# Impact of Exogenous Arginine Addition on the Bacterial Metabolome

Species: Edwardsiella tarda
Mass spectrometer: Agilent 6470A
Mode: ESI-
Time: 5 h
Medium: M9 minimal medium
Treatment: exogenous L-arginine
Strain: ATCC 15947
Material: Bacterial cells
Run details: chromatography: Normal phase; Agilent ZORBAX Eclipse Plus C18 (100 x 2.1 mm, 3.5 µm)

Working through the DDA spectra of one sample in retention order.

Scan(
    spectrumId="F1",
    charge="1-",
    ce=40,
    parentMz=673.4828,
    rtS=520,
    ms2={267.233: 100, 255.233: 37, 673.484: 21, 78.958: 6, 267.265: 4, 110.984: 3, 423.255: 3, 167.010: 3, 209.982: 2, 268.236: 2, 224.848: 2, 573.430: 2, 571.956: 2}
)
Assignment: C37H70O8P-; most likely C37H71O8P as [M-H]-. No structure assigned. Likely class: Glycerophospholipids. (p = 0.99).
Candidates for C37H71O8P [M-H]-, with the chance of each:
0.16 CCCCCCCC=CCCCCCCCC(=O)OC(COC(=O)CCCCCCCCCCCCCCC)COP(=O)(O)OC
0.84 something else
Peaks:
673.484 = precursor
267.233 = C17H31O2-
255.233 = C16H31O2-
78.958 = O3P-

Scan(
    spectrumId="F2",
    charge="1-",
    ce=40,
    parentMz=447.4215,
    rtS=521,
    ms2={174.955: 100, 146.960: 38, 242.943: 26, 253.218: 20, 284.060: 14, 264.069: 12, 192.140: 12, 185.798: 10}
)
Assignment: Unassigned.

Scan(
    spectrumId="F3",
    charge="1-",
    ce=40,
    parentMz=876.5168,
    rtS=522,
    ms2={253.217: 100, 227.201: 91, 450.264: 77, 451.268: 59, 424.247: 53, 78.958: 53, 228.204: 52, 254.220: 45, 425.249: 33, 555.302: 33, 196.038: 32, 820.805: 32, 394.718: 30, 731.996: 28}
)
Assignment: Unknown.

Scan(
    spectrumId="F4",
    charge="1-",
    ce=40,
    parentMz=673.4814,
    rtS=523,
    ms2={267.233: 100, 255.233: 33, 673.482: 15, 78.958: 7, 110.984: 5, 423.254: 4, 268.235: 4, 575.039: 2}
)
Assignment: C37H70O8P-; most likely C37H71O8P as [M-H]-. No structure assigned. (p = 0.99).
Candidates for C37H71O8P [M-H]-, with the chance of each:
0.16 CCCCCCCC=CCCCCCCCC(=O)OC(COC(=O)CCCCCCCCCCCCCCC)COP(=O)(O)OC
0.84 something else
Peaks:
673.482 = precursor
267.233 = C17H31O2-
255.233 = C16H31O2-
110.984 = CH4O4P-
78.958 = O3P-

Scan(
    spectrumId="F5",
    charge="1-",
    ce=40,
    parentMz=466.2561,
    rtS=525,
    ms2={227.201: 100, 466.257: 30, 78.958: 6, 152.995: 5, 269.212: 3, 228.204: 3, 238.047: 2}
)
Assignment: C21H41NO8P-; most likely C21H42NO8P as [M-H]-. No structure assigned. Likely class: Glycerophospholipids. (p = 0.94).
Peaks:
466.257 = precursor
227.201 = C14H27O2-
152.995 = C3H6O5P-
78.958 = O3P-

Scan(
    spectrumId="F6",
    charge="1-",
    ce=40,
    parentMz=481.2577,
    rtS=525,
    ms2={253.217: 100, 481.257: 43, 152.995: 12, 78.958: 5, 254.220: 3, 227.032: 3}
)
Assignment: Level 3: LPG 16:1 | C22H43O9P | [M-H]-.
Peaks:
481.257 = precursor
253.217 = C16H29O2-
152.995 = C3H6O5P-
78.958 = O3P-

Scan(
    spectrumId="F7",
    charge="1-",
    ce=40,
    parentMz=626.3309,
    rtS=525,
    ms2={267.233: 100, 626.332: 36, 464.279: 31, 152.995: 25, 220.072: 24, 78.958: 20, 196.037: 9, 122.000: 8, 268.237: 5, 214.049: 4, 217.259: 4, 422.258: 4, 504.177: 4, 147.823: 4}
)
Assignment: C28H53NO12P-; most likely C28H54NO12P as [M-H]-. No structure assigned. Likely class: Glycerophospholipids. (p = 0.93).
Peaks:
626.332 = precursor
464.279 = C22H43NO7P-
267.233 = C17H31O2-
220.072 = C8H15NO4P-
196.037 = C5H11NO5P-
152.995 = C3H6O5P-
122.000 = C2H5NO3P-
78.958 = O3P-

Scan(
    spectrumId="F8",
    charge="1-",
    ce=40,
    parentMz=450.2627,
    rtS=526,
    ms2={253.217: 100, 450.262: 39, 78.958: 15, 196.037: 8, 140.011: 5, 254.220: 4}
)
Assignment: [M-H]- of LPE 16:1, C21H42NO7P (rule-based lipid annotation). Possibly an in-source product of F3.
Peaks:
450.262 = precursor
253.217 = C16H29O2-
196.037 = C5H11NO5P-
140.011 = C2H7NO4P-
78.958 = O3P-

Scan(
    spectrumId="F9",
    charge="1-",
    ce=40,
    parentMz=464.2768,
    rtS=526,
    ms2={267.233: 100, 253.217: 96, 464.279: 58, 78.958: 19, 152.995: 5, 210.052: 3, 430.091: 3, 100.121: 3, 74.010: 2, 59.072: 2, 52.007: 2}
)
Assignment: Composition C22H43NO7P-; not identified further. Likely class: Glycerophospholipids. May be an in-source fragment. (p = 0.96).
Peaks:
464.279 = precursor
267.233 = C17H31O2-
253.217 = C16H29O2-
152.995 = C3H6O5P-
78.958 = O3P-

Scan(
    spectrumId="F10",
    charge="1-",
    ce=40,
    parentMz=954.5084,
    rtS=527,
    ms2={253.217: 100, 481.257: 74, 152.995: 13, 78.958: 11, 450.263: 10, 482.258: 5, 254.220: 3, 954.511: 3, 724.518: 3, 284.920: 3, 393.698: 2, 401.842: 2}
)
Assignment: Not annotated.

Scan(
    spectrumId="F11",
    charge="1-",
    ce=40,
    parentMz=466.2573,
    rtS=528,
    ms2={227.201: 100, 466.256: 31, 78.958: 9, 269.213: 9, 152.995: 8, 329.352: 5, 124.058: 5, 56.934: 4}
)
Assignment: C21H41NO8P-; most likely C21H42NO8P as [M-H]-. No structure assigned. (p = 0.94).
Peaks:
466.256 = precursor
269.213 = C16H29O3-
227.201 = C14H27O2-
152.995 = C3H6O5P-
78.958 = O3P-

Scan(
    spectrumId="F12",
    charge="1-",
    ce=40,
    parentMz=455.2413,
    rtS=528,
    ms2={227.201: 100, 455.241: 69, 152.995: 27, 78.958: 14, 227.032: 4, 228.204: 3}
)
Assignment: [M-H]- of LPG 14:0, C20H41O9P (rule-based lipid annotation).
Peaks:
455.241 = precursor
227.201 = C14H27O2-
152.995 = C3H6O5P-
78.958 = O3P-

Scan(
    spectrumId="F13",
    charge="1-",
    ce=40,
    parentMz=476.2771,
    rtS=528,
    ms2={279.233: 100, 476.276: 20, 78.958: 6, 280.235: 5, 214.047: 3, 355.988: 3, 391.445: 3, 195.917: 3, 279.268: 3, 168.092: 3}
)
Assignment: Lipid: LPE 18:2 (C23H44NO7P, [M-H]-).
Peaks:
476.276 = precursor
279.233 = C18H31O2-
78.958 = O3P-

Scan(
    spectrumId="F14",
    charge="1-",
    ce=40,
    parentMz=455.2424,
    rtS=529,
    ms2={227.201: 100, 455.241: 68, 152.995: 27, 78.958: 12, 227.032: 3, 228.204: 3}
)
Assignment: Lipid: LPG 14:0 (C20H41O9P, [M-H]-).
Peaks:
455.241 = precursor
227.201 = C14H27O2-
152.995 = C3H6O5P-
78.958 = O3P-

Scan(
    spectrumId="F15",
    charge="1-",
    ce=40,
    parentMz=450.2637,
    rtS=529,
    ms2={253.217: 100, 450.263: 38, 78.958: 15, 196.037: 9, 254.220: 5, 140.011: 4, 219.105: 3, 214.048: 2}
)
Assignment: Lipid: LPE 16:1 (C21H42NO7P, [M-H]-).
Peaks:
450.263 = precursor
253.217 = C16H29O2-
196.037 = C5H11NO5P-
140.011 = C2H7NO4P-
78.958 = O3P-

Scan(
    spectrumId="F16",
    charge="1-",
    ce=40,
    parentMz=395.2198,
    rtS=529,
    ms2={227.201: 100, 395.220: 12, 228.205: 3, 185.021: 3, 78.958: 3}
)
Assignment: C18H36O7P-; most likely C18H37O7P as [M-H]-. No structure assigned. (p = 0.98).
Candidates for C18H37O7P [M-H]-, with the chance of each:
0.14 CCCCCCCCCCCCCC(=O)OCC(O)COP(=O)(O)OC (in silico)
0.05 (2-methoxy-3-phosphonooxypropyl) tetradecanoate, CCCCCCCCCCCCCC(=O)OCC(COP(=O)(O)O)OC
0.04 CCCCCCCCCCCCCC(=O)OC(CO)COP(=O)(O)OC (in silico)
0.77 something else
Peaks:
395.220 = precursor
227.201 = C14H27O2-

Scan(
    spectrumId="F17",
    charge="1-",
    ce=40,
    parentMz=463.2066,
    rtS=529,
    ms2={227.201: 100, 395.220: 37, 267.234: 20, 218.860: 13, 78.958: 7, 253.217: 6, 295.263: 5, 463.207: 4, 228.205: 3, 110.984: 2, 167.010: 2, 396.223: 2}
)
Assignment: C19H37NaO9P-; most likely C18H37O7P as [M-H+HCOONa]-. No structure assigned. Likely class: Glycerophospholipids. Another ion of the same compound would help confirm this. (p = 0.92).
Peaks:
463.207 = precursor
295.263 = C17H36NaO2-
267.234 = C17H31O2-
253.217 = C16H29O2-
227.201 = C14H27O2-
78.958 = O3P-

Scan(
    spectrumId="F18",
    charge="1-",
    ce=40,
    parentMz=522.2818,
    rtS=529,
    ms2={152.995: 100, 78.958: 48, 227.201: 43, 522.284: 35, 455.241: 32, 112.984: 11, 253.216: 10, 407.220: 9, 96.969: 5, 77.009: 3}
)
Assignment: Composition C24H45NO9P-; not identified further. Likely class: Glycerophospholipids. (p = 1.00).
Peaks:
522.284 = precursor
455.241 = C20H40O9P-
407.220 = C19H36O7P-
253.216 = C16H29O2-
227.201 = C14H27O2-
152.995 = C3H6O5P-
96.969 = H2O4P-
78.958 = O3P-

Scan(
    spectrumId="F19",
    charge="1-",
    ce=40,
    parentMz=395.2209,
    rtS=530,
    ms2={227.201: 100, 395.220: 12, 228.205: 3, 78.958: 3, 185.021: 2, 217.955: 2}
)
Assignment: C18H36O7P-; most likely C18H37O7P as [M-H]-. No structure assigned. (p = 0.98).
Candidates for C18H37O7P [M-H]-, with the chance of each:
0.14 CCCCCCCCCCCCCC(=O)OCC(O)COP(=O)(O)OC (in silico)
0.05 (2-methoxy-3-phosphonooxypropyl) tetradecanoate, CCCCCCCCCCCCCC(=O)OCC(COP(=O)(O)O)OC
0.04 CCCCCCCCCCCCCC(=O)OC(CO)COP(=O)(O)OC (in silico)
0.77 something else
Peaks:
395.220 = precursor
227.201 = C14H27O2-

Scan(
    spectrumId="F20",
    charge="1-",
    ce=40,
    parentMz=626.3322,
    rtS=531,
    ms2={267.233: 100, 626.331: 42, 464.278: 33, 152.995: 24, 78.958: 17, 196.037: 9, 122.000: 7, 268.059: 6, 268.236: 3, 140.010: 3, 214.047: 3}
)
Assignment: C28H53NO12P-; most likely C28H54NO12P as [M-H]-. No structure assigned. Likely class: Glycerophospholipids. (p = 0.95).
Peaks:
626.331 = precursor
464.278 = C22H43NO7P-
267.233 = C17H31O2-
196.037 = C5H11NO5P-
152.995 = C3H6O5P-
122.000 = C2H5NO3P-
78.958 = O3P-

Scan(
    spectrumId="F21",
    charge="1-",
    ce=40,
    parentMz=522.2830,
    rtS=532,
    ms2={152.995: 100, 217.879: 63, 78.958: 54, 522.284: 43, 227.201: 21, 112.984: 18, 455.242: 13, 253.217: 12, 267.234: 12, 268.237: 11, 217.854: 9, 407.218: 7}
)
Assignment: Composition C24H45NO9P-; not identified further. Likely class: Glycerophospholipids. (p = 1.00).
Peaks:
522.284 = precursor
455.242 = C20H40O9P-
407.218 = C19H36O7P-
267.234 = C17H31O2-
253.217 = C16H29O2-
227.201 = C14H27O2-
152.995 = C3H6O5P-
78.958 = O3P-

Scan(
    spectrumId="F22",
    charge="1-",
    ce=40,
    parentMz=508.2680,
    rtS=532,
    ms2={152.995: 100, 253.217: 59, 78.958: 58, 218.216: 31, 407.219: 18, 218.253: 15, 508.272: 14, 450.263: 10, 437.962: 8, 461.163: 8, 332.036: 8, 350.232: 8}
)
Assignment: Composition C23H43NO9P-; not identified further. Likely class: Glycerophospholipids. (p = 1.00).
Peaks:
508.272 = precursor
450.263 = C21H41NO7P-
407.219 = C19H36O7P-
350.232 = C20H32NO4-
253.217 = C16H29O2-
152.995 = C3H6O5P-
78.958 = O3P-

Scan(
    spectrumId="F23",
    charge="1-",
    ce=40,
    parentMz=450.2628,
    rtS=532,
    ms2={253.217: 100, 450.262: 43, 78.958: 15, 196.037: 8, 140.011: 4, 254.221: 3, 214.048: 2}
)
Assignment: [M-H]- of LPE 16:1, C21H42NO7P (rule-based lipid annotation).
Peaks:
450.262 = precursor
253.217 = C16H29O2-
196.037 = C5H11NO5P-
140.011 = C2H7NO4P-
78.958 = O3P-

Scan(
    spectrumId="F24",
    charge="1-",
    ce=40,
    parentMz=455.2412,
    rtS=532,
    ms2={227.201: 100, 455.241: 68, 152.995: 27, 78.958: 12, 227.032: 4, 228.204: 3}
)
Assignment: LPG 14:0, C20H41O9P, [M-H]-; lysophosphatidylglycerol by its class-specific fragments. Co-elutes with F18, which gives this ion as a fragment: possibly formed in the source.
Peaks:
455.241 = precursor
227.201 = C14H27O2-
152.995 = C3H6O5P-
78.958 = O3P-

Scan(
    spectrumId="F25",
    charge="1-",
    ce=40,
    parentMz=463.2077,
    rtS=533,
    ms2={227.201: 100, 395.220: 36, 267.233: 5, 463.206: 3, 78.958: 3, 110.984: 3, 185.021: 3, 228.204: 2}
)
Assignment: C19H37NaO9P-; most likely C18H37O7P as [M-H+HCOONa]-. No structure assigned. Another ion of the same compound would help confirm this. (p = 0.92).
Peaks:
463.206 = precursor
267.233 = C17H31O2-
227.201 = C14H27O2-

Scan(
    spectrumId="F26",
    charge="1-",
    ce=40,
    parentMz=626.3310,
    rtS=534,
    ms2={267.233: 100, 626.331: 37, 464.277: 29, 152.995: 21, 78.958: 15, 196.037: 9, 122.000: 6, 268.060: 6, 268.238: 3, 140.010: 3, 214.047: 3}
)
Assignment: C28H53NO12P-; most likely C28H54NO12P as [M-H]-. No structure assigned. (p = 0.95).
Peaks:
626.331 = precursor
464.277 = C22H43NO7P-
267.233 = C17H31O2-
196.037 = C5H11NO5P-
152.995 = C3H6O5P-
122.000 = C2H5NO3P-
78.958 = O3P-

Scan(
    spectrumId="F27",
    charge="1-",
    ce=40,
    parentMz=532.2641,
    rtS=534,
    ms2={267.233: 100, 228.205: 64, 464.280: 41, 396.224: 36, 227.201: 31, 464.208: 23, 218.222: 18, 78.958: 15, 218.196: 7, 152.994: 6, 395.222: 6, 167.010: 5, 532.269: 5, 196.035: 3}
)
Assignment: Composition C25H43NO9P-; not identified further. Another ion of the same compound would help confirm this. (p = 0.90).
Peaks:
532.269 = precursor
464.208 = C20H35NO9P-
267.233 = C17H31O2-
227.201 = C14H27O2-
167.010 = C4H8O5P-
152.994 = C3H6O5P-
78.958 = O3P-

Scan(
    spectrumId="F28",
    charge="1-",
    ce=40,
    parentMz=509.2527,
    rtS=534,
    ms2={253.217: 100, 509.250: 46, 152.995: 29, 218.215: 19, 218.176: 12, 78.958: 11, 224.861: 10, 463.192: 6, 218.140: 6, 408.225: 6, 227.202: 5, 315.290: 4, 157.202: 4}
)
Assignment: Composition C23H42O10P-; not identified further. Likely class: Glycerophospholipids. (p = 0.92).
Peaks:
509.250 = precursor
315.290 = C19H39O3-
253.217 = C16H29O2-
227.202 = C14H27O2-
152.995 = C3H6O5P-
78.958 = O3P-

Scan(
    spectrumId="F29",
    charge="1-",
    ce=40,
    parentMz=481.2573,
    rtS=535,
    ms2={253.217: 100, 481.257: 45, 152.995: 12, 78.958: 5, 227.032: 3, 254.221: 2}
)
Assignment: Level 3: LPG 16:1 | C22H43O9P | [M-H]-.
Peaks:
481.257 = precursor
253.217 = C16H29O2-
152.995 = C3H6O5P-
78.958 = O3P-

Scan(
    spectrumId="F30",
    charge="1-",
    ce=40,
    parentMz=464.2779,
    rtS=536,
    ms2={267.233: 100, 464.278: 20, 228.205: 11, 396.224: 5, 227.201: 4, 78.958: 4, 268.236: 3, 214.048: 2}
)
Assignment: Lipid: LPE 17:1 (C22H44NO7P, [M-H]-). Possibly an in-source product of F26.
Peaks:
464.278 = precursor
267.233 = C17H31O2-
227.201 = C14H27O2-
